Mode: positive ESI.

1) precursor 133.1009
(133.101,10000) C10H13+ (precursor)
(105.070,4402) C8H9+ (C2H4 lost)
(91.054,1807) C7H7+ (C3H6 lost)
(64.928,1713)
(123.964,1691)
(92.899,576)
(131.086,427)
(92.905,350)
(116.972,298)
(91.914,259)
(89.002,246)
(59.931,235)
(85.883,207)
Ion formula C10H13+; adduct and structure open. tR 7.9 min.

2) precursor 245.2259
(245.226,10000) C18H29+ (precursor)
(161.132,2573) C12H17+ (C6H12 lost)
(133.101,2551) C10H13+ (C8H16 lost)
(147.117,1855) C11H15+ (C7H14 lost)
(175.148,1771) C13H19+ (C5H10 lost)
(119.085,1688) C9H11+ (C9H18 lost)
(81.070,1455) C6H9+ (C12H20 lost)
(121.101,1432) C9H13+ (C9H16 lost)
(95.086,1418) C7H11+ (C11H18 lost)
(189.164,1263) C14H21+ (C4H8 lost)
(93.070,1223) C7H9+ (C11H20 lost)
(163.148,1168) C12H19+ (C6H10 lost)
(107.086,1142) C8H11+ (C10H18 lost)
(149.132,975) C11H17+ (C7H12 lost)
(105.070,961) C8H9+ (C10H20 lost)
(109.101,847) C8H13+ (C10H16 lost)
(67.054,820) C5H7+ (C13H22 lost)
(91.054,817) C7H7+ (C11H22 lost)
(135.117,756) C10H15+ (C8H14 lost)
(57.070,343) C4H9+ (C14H20 lost)
(123.117,311) C9H15+ (C9H14 lost)
(69.070,300) C5H9+ (C13H20 lost)
(55.055,248) C4H7+ (C14H22 lost)
(79.054,241) C6H7+ (C12H22 lost)
(203.179,223) C15H23+ (C3H6 lost)
(71.086,222) C5H11+ (C13H18 lost)
(139.828,156)
(158.853,147)
Ion formula C18H29+; adduct and structure open. tR 7.9 min.

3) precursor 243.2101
(243.210,10000) C18H27+ (precursor)
(173.132,2261) C13H17+ (C5H10 lost)
(159.117,1255) C12H15+ (C6H12 lost)
(131.086,1238) C10H11+ (C8H16 lost)
(187.148,1006) C14H19+ (C4H8 lost)
(145.101,957) C11H13+ (C7H14 lost)
(121.101,726) C9H13+ (C9H14 lost)
(171.117,588) C13H15+ (C5H12 lost)
(138.181,581)
Ion formula C18H27+; adduct and structure open. tR 6.8 min.
Candidates for C18H26 [M+H]+, with the chance of each: octadeca-8,10-dien-6,12-diyne, CCCCCC#CC=CC=CC#CCCCCC (10%) | not listed (90%)

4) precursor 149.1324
(149.132,10000) C11H17+ (precursor)
(93.070,5511) C7H9+ (C4H8 lost)
(107.086,4193) C8H11+ (C3H6 lost)
(121.028,3530)
(121.101,1917) C9H13+ (C2H4 lost)
(81.070,1027) C6H9+ (C5H8 lost)
(105.033,733)
(65.039,668) C5H5+ (C6H12 lost)
(93.034,560)
(91.054,481) C7H7+ (C4H10 lost)
(55.055,349) C4H7+ (C7H10 lost)
(54.961,331)
Ion formula C11H17+; adduct and structure open. tR 7.0 min.

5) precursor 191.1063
(191.107,10000) C12H15O2+ (precursor)
(135.080,5220) C9H11O+ (C3H4O lost)
(173.096,2522) C12H13O+ (H2O lost)
(163.112,1342) C11H15O+ (CO lost)
(167.950,1100)
(135.117,845) C10H15+ (C2O2 lost)
(176.083,732) C11H12O2+•
(136.954,660)
(73.007,574)
(70.017,535)
Ion formula C12H15O2+; adduct and structure open. tR 7.6 min.

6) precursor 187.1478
(187.148,10000) C14H19+ (precursor)
(145.101,6909) C11H13+ (C3H6 lost)
(159.117,1824) C12H15+ (C2H4 lost)
(88.022,1667)
(131.085,1533) C10H11+ (C4H8 lost)
(109.101,504) C8H13+ (C6H6 lost)
(117.070,450) C9H9+ (C5H10 lost)
(182.081,399)
(140.895,304)
Ion formula C14H19+; adduct and structure open. tR 6.6 min.

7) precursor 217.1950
(217.195,10000) C16H25+ (precursor)
(161.132,3455) C12H17+ (C4H8 lost)
(95.086,2971) C7H11+ (C9H14 lost)
(109.101,2517) C8H13+ (C8H12 lost)
(147.117,1971) C11H15+ (C5H10 lost)
(107.085,1915) C8H11+ (C8H14 lost)
(80.948,1826)
(153.937,1779)
(121.101,1709) C9H13+ (C7H12 lost)
(123.117,1469) C9H15+ (C7H10 lost)
(175.149,1393) C13H19+ (C3H6 lost)
(119.085,1361) C9H11+ (C7H14 lost)
(135.117,1252) C10H15+ (C6H10 lost)
(81.070,829) C6H9+ (C10H16 lost)
(105.070,790) C8H9+ (C8H16 lost)
(133.101,713) C10H13+ (C6H12 lost)
(55.055,504) C4H7+ (C12H18 lost)
(69.070,454) C5H9+ (C11H16 lost)
(135.926,445)
(90.977,398)
(90.079,385)
(94.899,375)
(100.064,363)
(205.086,359)
(187.185,357)
(133.825,351)
Ion formula C16H25+; adduct and structure open. tR 7.9 min.

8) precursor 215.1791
(215.180,10000) C16H23+ (precursor)
(159.117,3972) C12H15+ (C4H8 lost)
(173.133,2964) C13H17+ (C3H6 lost)
(145.101,2629) C11H13+ (C5H10 lost)
(131.086,2108) C10H11+ (C6H12 lost)
(107.086,1593) C8H11+ (C8H12 lost)
(119.085,917) C9H11+ (C7H12 lost)
(95.085,871) C7H11+ (C9H12 lost)
(105.070,786) C8H9+ (C8H14 lost)
(133.101,717) C10H13+ (C6H10 lost)
(187.148,681) C14H19+ (C2H4 lost)
(121.101,627) C9H13+ (C7H10 lost)
(109.101,562) C8H13+ (C8H10 lost)
(81.070,556) C6H9+ (C10H14 lost)
(69.070,258) C5H9+ (C11H14 lost)
(57.070,254) C4H9+ (C12H14 lost)
(79.054,253) C6H7+ (C10H16 lost)
(93.070,252) C7H9+ (C9H14 lost)
(123.117,247) C9H15+ (C7H8 lost)
(147.117,226) C11H15+ (C5H8 lost)
(157.102,204) C12H13+ (C4H10 lost)
(83.085,204) C6H11+ (C10H12 lost)
(151.938,198)
(117.070,195) C9H9+ (C7H14 lost)
Ion formula C16H23+; adduct and structure open. tR 7.2 min.

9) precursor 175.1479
(175.148,10000) C13H19+ (precursor)
(119.085,4331) C9H11+ (C4H8 lost)
(133.101,3735) C10H13+ (C3H6 lost)
(151.939,2690)
(147.117,2008) C11H15+ (C2H4 lost)
(105.070,1736) C8H9+ (C5H10 lost)
(81.070,1543) C6H9+ (C7H10 lost)
(95.086,748) C7H11+ (C6H8 lost)
(91.054,704) C7H7+ (C6H12 lost)
(92.900,562)
(133.927,540)
(107.085,411) C8H11+ (C5H8 lost)
(98.966,312)
(167.209,295)
(60.006,253)
Ion formula C13H19+; adduct and structure open. tR 6.9 min.

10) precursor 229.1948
(229.195,10000) C17H25+ (precursor)
(159.117,1259) C12H15+ (C5H10 lost)
(133.101,1235) C10H13+ (C7H12 lost)
(173.133,1088) C13H17+ (C4H8 lost)
(148.087,546)
(187.148,512) C14H19+ (C3H6 lost)
(124.087,349)
(121.101,308) C9H13+ (C8H12 lost)
(131.086,291) C10H11+ (C7H14 lost)
(95.086,286) C7H11+ (C10H14 lost)
(147.117,286) C11H15+ (C6H10 lost)
(119.086,232) C9H11+ (C8H14 lost)
(83.060,230)
Ion formula C17H25+; adduct and structure open. tR 7.9 min.

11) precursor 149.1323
(149.133,10000) C11H17+ (precursor)
(107.085,6016) C8H11+ (C3H6 lost)
(93.070,5293) C7H9+ (C4H8 lost)
(81.070,2759) C6H9+ (C5H8 lost)
(121.101,2607) C9H13+ (C2H4 lost)
(121.028,1875)
(67.055,1232) C5H7+ (C6H10 lost)
(79.054,850) C6H7+ (C5H10 lost)
(69.070,506) C5H9+ (C6H8 lost)
(65.039,479) C5H5+ (C6H12 lost)
(105.034,393)
(80.948,382)
(95.086,341) C7H11+ (C4H6 lost)
(58.972,302)
Ion formula C11H17+; adduct and structure open. tR 7.9 min.

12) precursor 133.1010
(133.101,10000) C10H13+ (precursor)
(105.070,5273) C8H9+ (C2H4 lost)
(91.054,2078) C7H7+ (C3H6 lost)
(123.964,620)
(92.900,579)
(64.927,543)
(131.086,452)
(91.912,410)
(127.080,278)
(54.955,274)
Ion formula C10H13+; adduct and structure open. tR 7.0 min.

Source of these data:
Species: Mus musculus
Acquired on: Q Exactive
Time: day 48
Treatment: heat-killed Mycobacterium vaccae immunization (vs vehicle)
Latitude and longitude as deposited: 40.10 N, 107.25 W
Material: feces
Setting: chronic disruption of rhythms
Strain: C57BL/6N
Method: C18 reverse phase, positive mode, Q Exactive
Social defeat: SHC
Dataset: ONR Primary - Stool
